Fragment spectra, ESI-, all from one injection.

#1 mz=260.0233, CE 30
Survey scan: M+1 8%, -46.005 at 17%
260.0233 10000 (C9H10NO6S- precursor); 215.0016 1393 (C8H7O5S-); 199.0069 3538 (C8H7O4S-); 180.0664 5972 (C9H10NO3-); 163.0404 735 (C9H7O3-); 128.0351 1064 (C5H6NO3-); 119.0499 2222 (C8H7O-); 93.0342 809 (C6H5O-); 79.9573 1041; 74.0247 491 (C2H4NO2-)
Call: The ion is C9H10NO6S-. Estimated probability 1.00. It comes off at 86 s.

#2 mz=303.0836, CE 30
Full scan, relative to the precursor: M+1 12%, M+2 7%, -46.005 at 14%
285.0729 5405 (C11H13N2O7-); 226.0363 961 (C9H8NO6-); 182.0462 1418 (C8H8NO4-); 155.0462 1047 (C6H7N2O3-); 146.0459 2169 (C5H8NO4-); 128.0352 10000 (C5H6NO3-); 102.0559 776 (C4H8NO2-); 96.0090 6465 (C4H2NO2-); 87.0088 806 (C3H3O3-); 58.0299 905 (C2H4NO-)
Call: The ion is C11H15N2O8-. Estimated probability 0.99. It comes off at 78 s.

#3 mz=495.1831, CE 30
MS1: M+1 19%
345.1302 1801 (C14H21N2O8-); 220.0829 5381 (C8H14NO6-); 202.0729 955 (C8H12NO5-); 142.0511 1017 (C6H8NO3-); 119.0348 10000 (C4H7O4-); 101.0246 3816 (C4H5O3-); 100.0404 2460 (C4H6NO2-); 89.0245 5044 (C3H5O3-); 61.9883 1342; 59.0138 2773 (C2H3O2-)
Call: The ion is C19H31N2O13-. Estimated probability 0.94. It comes off at 85 s.

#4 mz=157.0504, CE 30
157.0506 6919 (C7H9O4- precursor); 113.0607 3928 (C6H9O2-); 113.0244 2130 (C5H5O3-); 95.0501 2585 (C6H7O-); 85.0655 301; 85.0295 706 (C4H5O2-); 83.0502 5752 (C5H7O-); 81.0343 296; 71.0138 1543 (C3H3O2-); 69.0345 10000 (C4H5O-)
Call: The ion is C7H9O4-. Estimated probability 1.00. It comes off at 91 s.

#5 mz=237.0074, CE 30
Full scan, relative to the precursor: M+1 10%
237.0076 1155 (C7H9O7S- precursor); 193.1930 521; 148.9913 730 (C4H5O4S-); 135.0316 1129; 120.9964 10000 (C3H5O3S-); 117.0194 1447 (C4H5O4-); 115.0036 7695 (C4H3O4-); 105.0015 934 (C3H5O2S-); 96.9600 423 (HO4S-); 71.0139 1431 (C3H3O2-)
Call: The ion is C7H9O7S-. Estimated probability 1.00. It comes off at 92 s.

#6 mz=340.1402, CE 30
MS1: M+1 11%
327.2066 275; 181.0703 263; 180.0665 10000 (C9H10NO3-); 163.0401 797 (C9H7O3-); 159.0663 2104 (C7H11O4-); 151.1981 255; 117.0192 393; 72.0091 304; 69.0514 243; 69.0481 577
Call: The ion is C16H22NO7-. Estimated probability 0.99. It comes off at 82 s.

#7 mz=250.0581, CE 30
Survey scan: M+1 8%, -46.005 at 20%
250.0578 2069 (C9H8N5O4- precursor); 232.0475 1081 (C9H6N5O3-); 206.0684 456 (C8H8N5O2-); 188.0580 278; 163.0438 254; 162.0783 867 (C7H8N5-); 135.0506 218; 134.0471 10000 (C5H4N5-); 115.0036 715 (C4H3O4-); 71.0138 343
Call: The ion is C9H8N5O4-. Estimated probability 1.00. It comes off at 81 s.

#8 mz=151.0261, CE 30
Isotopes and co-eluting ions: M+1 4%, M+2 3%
151.0260 10000 (C5H3N4O2- precursor); 121.1197 206; 108.0203 2520 (C4H2N3O-); 96.9059 227; 68.0064 191
Call: The ion is C5H3N4O2-. May be an in-source fragment. Estimated probability 1.00. It comes off at 83 s.

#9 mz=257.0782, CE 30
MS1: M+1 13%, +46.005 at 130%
257.0778 5527 (C10H13N2O6- precursor); 239.0675 5420 (C10H11N2O5-); 213.0881 1385 (C9H13N2O4-); 195.0773 729 (C9H11N2O3-); 169.0982 1300 (C8H13N2O2-); 128.0352 10000 (C5H6NO3-); 127.0509 1348 (C5H7N2O2-); 117.0192 2544 (C4H5O4-); 84.0454 677 (C4H6NO-); 82.0297 1117 (C4H4NO-)
Call: The ion is C10H13N2O6-. Estimated probability 1.00. It comes off at 80 s.

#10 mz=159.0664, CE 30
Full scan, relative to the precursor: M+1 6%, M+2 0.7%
159.0662 10000 (C7H11O4- precursor); 157.0506 931; 141.0558 138 (C7H9O3-); 130.9837 120; 123.0450 253 (C7H7O2-); 121.0294 478; 116.0539 394; 113.0608 1566 (C6H9O2-); 97.0292 113 (C5H5O2-); 83.0503 274 (C5H7O-)
Call: The ion is C7H11O4-. Estimated probability 1.00. It comes off at 79 s.

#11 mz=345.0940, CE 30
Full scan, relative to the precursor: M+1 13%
221.2119 582; 189.9000 598; 117.0191 10000 (C4H5O4-); 74.0248 689 (C2H4NO2-); 73.0293 1048 (C3H5O2-); 61.9883 5439
Call: Tentative composition C13H17N2O9-. This ion alone may not settle the call. Estimated probability 0.61. It comes off at 86 s.

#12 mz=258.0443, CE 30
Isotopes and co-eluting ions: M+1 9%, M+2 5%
258.0439 10000 (C10H12NO5S- precursor); 213.9578 331; 179.0905 205; 178.0873 7065 (C10H12NO2-); 149.0605 341 (C9H9O2-); 118.0226 393; 117.0191 443 (C4H5O4-); 99.9255 210; 80.9651 680 (HO3S-); 79.9574 1006
Call: Ion C10H12NO5S-, likely [M-H]- of C10H13NO5S; structure open. Estimated probability 0.97. It comes off at 93 s.
Chance of each structure for C10H13NO5S [M-H]-: [4-(2-acetamidoethyl)phenyl] hydrogen sulfate, CC(=O)NCCc1ccc(OS(=O)(=O)O)cc1 0.14; none of these 0.86

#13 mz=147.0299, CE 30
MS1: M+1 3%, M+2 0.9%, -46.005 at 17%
147.0298 8423 (C5H7O5- precursor); 129.0193 8057 (C5H5O4-); 103.0401 2742 (C4H7O3-); 101.0244 1761 (C4H5O3-); 87.0087 10000 (C3H3O3-); 85.0295 8369 (C4H5O2-); 71.0502 491; 61.9883 505; 59.0137 502 (C2H3O2-); 57.0346 2089 (C3H5O-)
Call: C5H8O5, seen as [M-H]-. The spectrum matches Citramalic acid, CC(O)(CC(=O)O)C(=O)O (MSI level 2). The spectrum does not separate it from 3-Hydroxyglutaric acid (O=C(O)CC(O)CC(=O)O). It comes off at 83 s.

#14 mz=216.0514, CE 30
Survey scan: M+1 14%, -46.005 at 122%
216.0509 3770 (C8H10NO6- precursor); 198.0411 2339 (C8H8NO5-); 187.1088 1881; 172.9541 3140; 172.0615 7876 (C7H10NO4-); 154.0510 7065 (C7H8NO3-); 128.9641 1426; 88.0402 1339 (C3H6NO2-); 87.0085 1611 (C3H3O3-); 86.0247 10000 (C3H4NO2-)
Call: The ion is C8H10NO6-. Estimated probability 1.00. It comes off at 80 s.

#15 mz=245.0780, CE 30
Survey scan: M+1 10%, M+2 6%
245.0780 6606 (C9H13N2O6- precursor); 201.1244 3152; 201.0878 2522 (C8H13N2O4-); 130.0873 2859 (C6H12NO2-); 130.0508 4521 (C5H8NO3-); 129.1031 5854 (C6H13N2O-); 129.0668 10000 (C5H9N2O2-); 115.0035 5527 (C4H3O4-); 88.0403 5215 (C3H6NO2-); 71.0138 2903 (C3H3O2-)
Call: Ion C9H13N2O6-, likely [M-H]- of C9H14N2O6; structure open. Likely class: Carboxylic acids and derivatives. Estimated probability 1.00. It comes off at 80 s.

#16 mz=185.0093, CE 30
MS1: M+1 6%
156.9991 515; 117.0192 1342; 100.0406 242; 97.0295 221; 73.0295 287; 69.0346 10000 (C4H5O-)
Call: Ion C7H5O6-, likely [M-H]- of C7H6O6; structure open. Estimated probability 0.96. It comes off at 90 s.
Chance of each structure for C7H6O6 [M-H]-: 3-Fumarylpyruvic acid, O=C(O)C=CC(=O)CC(=O)C(=O)O 0.22; 2-hydroxy-3-(3-oxoprop-1-enyl)but-2-enedioic acid, O=CC=CC(C(=O)O)=C(O)C(=O)O 0.05; 3-Carboxy-cis,cis-muconic acid, O=C(O)C=CC(=CC(=O)O)C(=O)O 0.04; 1,5-dioxonane-2,4,6,9-tetrone, O=C1CCC(=O)OC(=O)CC(=O)O1 0.04; none of these 0.65

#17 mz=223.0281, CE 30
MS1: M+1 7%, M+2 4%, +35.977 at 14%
223.0277 2312 (C7H11O6S- precursor); 179.0379 492 (C6H11O4S-); 163.0227 502; 161.0440 687; 151.0598 307; 135.0486 647 (C5H11O2S-); 135.0121 10000 (C4H7O3S-); 91.0223 5015 (C3H7OS-); 89.0067 475 (C3H5OS-); 87.0085 539 (C3H3O3-)
Call: Ion C7H11O6S-, likely [M-H]- of C7H12O6S; structure open. Estimated probability 0.91. It comes off at 83 s.
Chance of each structure for C7H12O6S [M-H]-: O=C(O)C(O)CCSCC(O)C(=O)O (in silico) 0.14; none of these 0.86

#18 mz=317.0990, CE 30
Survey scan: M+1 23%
317.0986 6836 (C12H17N2O8- precursor); 299.0886 1801 (C12H15N2O7-); 287.1363 448; 213.0889 630 (C9H13N2O4-); 188.0568 864 (C7H10NO5-); 170.0457 746 (C7H8NO4-); 146.0457 7393 (C5H8NO4-); 128.0351 10000 (C5H6NO3-); 127.0514 479 (C5H7N2O2-); 102.0558 2568 (C4H8NO2-)
Call: Ion C12H17N2O8-, likely [M-H]- of C12H18N2O8; structure open. Likely class: Carboxylic acids and derivatives. Estimated probability 1.00. It comes off at 90 s.
Chance of each structure for C12H18N2O8 [M-H]-: CC(=O)NC(CCC(=O)NC(CCC(=O)O)C(=O)O)C(=O)O (in silico) 0.14; CC(=O)NC(CCC(=O)O)C(=O)NC(CCC(=O)O)C(=O)O 0.09; none of these 0.77

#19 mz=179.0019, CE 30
179.0015 802 (C5H7O5S- precursor); 163.0399 1048; 135.0118 874 (C4H7O3S-); 121.0293 249; 119.0501 731; 117.0013 252; 93.0346 331; 90.9858 10000 (C2H3O2S-); 87.0087 1730 (C3H3O3-); 72.0091 384
Call: Ion C5H7O5S-, likely [M-H]- of C5H8O5S; structure open. Estimated probability 0.99. It comes off at 86 s.
Chance of each structure for C5H8O5S [M-H]-: 3-(carboxymethylsulfanyl)-2-hydroxypropanoic acid, O=C(O)CSCC(O)C(=O)O 0.44; O=C(O)CSC(CO)C(=O)O (in silico) 0.04; S-(2-hydroxyacetyl) 2,3-dihydroxypropanethioate, O=C(CO)SC(=O)C(O)CO 0.03; none of these 0.49

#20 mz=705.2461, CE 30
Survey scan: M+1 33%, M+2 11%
705.2454 10000 (C27H45O21- precursor); 645.2271 1136; 585.2044 1339 (C23H37O17-); 397.1381 895; 205.0722 1054 (C8H13O6-); 161.0458 2576 (C6H9O5-); 113.0242 2377 (C5H5O3-); 89.0244 9453 (C3H5O3-); 85.0295 818 (C4H5O2-); 73.0294 864 (C3H5O2-)
Call: The ion is C27H45O21-. Likely class: Organooxygen compounds. Estimated probability 0.98. It comes off at 78 s.

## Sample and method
MS platform: Thermo Scientific Q Exactive Plus
Accession: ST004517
